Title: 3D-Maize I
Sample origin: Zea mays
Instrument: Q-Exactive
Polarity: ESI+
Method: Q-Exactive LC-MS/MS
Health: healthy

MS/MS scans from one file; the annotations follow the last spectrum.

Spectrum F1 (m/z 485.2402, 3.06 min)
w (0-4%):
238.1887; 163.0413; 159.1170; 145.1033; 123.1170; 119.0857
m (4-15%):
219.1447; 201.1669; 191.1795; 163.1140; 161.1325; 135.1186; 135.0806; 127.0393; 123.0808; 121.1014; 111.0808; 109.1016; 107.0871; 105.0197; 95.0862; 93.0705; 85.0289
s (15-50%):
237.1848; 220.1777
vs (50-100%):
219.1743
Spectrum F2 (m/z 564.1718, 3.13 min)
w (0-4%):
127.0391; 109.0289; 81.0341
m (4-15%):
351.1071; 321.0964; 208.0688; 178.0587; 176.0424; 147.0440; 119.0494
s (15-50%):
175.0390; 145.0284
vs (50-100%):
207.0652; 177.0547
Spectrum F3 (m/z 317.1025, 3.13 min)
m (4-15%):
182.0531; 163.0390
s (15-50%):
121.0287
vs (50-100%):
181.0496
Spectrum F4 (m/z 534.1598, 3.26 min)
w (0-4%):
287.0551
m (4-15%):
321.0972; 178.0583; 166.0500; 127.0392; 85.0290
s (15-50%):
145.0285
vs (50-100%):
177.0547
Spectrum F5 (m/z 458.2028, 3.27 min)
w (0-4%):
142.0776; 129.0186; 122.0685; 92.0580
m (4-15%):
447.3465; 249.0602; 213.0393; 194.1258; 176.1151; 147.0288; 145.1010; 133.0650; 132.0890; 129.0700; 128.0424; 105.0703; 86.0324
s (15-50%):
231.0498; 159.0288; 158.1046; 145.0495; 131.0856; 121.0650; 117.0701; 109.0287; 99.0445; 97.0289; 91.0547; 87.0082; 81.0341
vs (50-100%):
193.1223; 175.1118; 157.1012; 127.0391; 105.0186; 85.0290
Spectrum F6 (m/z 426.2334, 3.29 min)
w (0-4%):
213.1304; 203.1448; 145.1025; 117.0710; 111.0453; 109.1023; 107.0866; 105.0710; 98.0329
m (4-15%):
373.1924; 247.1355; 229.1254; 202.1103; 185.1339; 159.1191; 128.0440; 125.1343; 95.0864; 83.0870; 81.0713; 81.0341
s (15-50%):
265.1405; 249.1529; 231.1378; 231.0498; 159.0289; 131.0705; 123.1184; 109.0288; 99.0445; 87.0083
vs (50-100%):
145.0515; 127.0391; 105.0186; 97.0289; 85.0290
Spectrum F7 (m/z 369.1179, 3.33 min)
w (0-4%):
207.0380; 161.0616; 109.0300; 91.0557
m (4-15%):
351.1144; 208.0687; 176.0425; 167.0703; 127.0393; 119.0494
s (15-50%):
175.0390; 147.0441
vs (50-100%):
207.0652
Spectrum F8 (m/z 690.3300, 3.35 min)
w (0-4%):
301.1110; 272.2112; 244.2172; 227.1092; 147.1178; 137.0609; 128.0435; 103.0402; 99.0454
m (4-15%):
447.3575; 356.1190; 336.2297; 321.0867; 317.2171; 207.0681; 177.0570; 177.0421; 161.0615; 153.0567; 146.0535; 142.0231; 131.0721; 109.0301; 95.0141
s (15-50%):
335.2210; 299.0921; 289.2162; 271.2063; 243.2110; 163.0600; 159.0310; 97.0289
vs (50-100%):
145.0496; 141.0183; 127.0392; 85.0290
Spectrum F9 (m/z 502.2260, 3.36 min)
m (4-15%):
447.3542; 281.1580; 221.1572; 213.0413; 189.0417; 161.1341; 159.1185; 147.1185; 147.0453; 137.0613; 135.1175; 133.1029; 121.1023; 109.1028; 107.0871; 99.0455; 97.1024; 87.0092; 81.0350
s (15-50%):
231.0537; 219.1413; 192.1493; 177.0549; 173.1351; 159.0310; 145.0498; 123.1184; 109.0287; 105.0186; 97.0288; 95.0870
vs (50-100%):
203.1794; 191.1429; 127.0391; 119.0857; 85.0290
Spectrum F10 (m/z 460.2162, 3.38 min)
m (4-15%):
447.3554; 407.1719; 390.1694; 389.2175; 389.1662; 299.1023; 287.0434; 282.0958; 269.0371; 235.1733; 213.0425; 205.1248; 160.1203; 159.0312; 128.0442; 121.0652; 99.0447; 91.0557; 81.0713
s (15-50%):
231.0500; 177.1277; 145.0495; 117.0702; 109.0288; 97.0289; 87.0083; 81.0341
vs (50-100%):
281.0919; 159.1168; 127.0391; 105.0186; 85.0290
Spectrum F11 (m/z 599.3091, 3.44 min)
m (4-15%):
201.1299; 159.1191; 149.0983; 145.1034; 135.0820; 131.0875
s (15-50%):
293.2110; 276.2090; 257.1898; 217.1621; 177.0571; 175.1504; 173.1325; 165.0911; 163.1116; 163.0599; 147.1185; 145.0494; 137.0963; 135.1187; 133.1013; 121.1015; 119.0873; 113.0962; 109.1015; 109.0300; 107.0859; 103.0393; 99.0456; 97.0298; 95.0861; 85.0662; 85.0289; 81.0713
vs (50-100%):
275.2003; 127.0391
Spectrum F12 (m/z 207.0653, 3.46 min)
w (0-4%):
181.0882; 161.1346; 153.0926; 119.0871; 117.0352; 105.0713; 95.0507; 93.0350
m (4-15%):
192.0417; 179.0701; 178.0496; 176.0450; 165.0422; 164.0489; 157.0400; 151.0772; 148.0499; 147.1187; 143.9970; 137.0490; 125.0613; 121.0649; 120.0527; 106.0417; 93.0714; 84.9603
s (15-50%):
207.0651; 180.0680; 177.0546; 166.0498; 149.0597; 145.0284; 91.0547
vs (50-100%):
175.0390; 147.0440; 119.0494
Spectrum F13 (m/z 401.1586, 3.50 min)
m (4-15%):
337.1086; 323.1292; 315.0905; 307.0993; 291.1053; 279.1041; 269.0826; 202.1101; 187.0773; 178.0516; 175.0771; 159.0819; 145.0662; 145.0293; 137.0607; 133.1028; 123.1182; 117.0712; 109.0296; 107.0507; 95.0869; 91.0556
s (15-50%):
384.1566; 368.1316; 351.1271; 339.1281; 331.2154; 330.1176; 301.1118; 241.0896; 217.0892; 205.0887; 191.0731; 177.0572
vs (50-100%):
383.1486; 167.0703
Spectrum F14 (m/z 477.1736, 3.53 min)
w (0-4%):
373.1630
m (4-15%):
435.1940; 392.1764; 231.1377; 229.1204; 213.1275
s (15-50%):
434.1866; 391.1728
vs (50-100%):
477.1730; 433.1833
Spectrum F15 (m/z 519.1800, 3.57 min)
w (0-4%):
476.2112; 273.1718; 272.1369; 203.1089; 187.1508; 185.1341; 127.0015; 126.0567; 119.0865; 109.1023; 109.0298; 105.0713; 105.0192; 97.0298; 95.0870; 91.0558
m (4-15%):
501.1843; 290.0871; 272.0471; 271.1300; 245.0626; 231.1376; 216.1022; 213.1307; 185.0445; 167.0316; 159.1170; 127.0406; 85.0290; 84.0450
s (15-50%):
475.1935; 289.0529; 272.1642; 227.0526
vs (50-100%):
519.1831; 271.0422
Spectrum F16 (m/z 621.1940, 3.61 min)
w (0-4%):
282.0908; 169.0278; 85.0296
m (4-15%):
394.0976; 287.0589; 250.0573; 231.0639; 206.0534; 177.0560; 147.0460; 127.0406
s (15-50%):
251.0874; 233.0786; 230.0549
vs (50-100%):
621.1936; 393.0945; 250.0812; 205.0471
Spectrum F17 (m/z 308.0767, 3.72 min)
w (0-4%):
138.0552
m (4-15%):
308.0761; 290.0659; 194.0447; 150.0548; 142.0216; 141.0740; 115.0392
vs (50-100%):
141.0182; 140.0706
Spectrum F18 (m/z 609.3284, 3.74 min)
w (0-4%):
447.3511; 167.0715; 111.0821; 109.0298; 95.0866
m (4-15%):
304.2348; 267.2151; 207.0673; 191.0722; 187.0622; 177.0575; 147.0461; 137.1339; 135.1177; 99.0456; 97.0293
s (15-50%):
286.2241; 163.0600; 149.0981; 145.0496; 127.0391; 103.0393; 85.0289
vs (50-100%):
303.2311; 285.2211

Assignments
F1 (485.2402): Composition C24H37O10+; not identified further.
F2 (564.1718): Composition C26H30NO13+; not identified further.
F3 (317.1025): Likely formula C17H16O6 ([M+H]+, ion C17H17O6+).
Candidates for C17H16O6 [M+H]+, with the chance of each: COc1cc(O)c(C(=O)CC(=O)c2ccc(O)cc2)c(OC)c1, p=12%; something else, p=88%
F4 (534.1598): Composition C25H28NO12+; not identified further.
F5 (458.2028): Assigned ions: 193.1223 C12H17O2+, 175.1118 C12H15O+, 157.1012 C12H13+, 127.0391 C6H7O3+, 105.0186 C3H5O4+, 85.0290 C4H5O2+. Likely formula C21H28O10 ([M+NH4]+, ion C21H32NO10+).
F6 (426.2334): Peaks explained: 127.0391 C6H7O3+, 97.0289 C5H5O2+. Likely formula C18H32O10 ([M+NH4]+, ion C18H36NO10+). Likely class: Fatty Acyls.
F7 (369.1179): Composition C17H21O9+; not identified further. Likely class: Cinnamic acids and derivatives.
F8 (690.3300): Composition C32H52NO15+; not identified further.
F9 (502.2260): Main product ions: 203.1794 C15H23+, 119.0857 C9H11+. Composition C23H36NO11+; not identified further.
F10 (460.2162): Likely formula C21H30O10 ([M+NH4]+, ion C21H34NO10+).
F11 (599.3091): Assigned ions: 275.2003 C18H27O2+, 127.0391 C6H7O3+, 85.0289 C4H5O2+. Composition C30H47O12+; not identified further.
F12 (207.0653): Composition C11H11O4+; not identified further.
F13 (401.1586): Composition C22H25O7+; not identified further.
Candidates for C22H26O8 [M+H-H2O]+, with the chance of each: syringaresinol, COc1cc(C2OCC3C(c4cc(OC)c(O)c(OC)c4)OCC23)cc(OC)c1O, p=26%; something else, p=74%
F14 (477.1736): Fragments: 433.1833 C21H30NaO8+, 391.1728 C19H28NaO7+. Likely formula C22H30O10 ([M+Na]+, ion C22H30NaO10+).
F15 (519.1800): Likely formula C24H32O11 ([M+Na]+, ion C24H32NaO11+).
F16 (621.1940): Likely formula C31H34O12 ([M+Na]+, ion C31H34NaO12+).
Candidates for C31H34O12 [M+Na]+, with the chance of each: COc1cc(C(O)C(CO)Oc2c(OC)cc(C3Oc4c(O)cc(C=CC=O)cc4C3CO)cc2OC)cc(OC)c1O (in silico), p=12%; COc1cc(C(O)C(CO)Oc2c(OC)cc(C3Oc4c(OC)cc(C=CC(=O)O)cc4C3CO)cc2OC)ccc1O (in silico), p=3%; something else, p=85%
F17 (308.0767): Level 4: C14H13NO7 | [M+H]+.
F18 (609.3284): Composition C32H49O11+; not identified further.
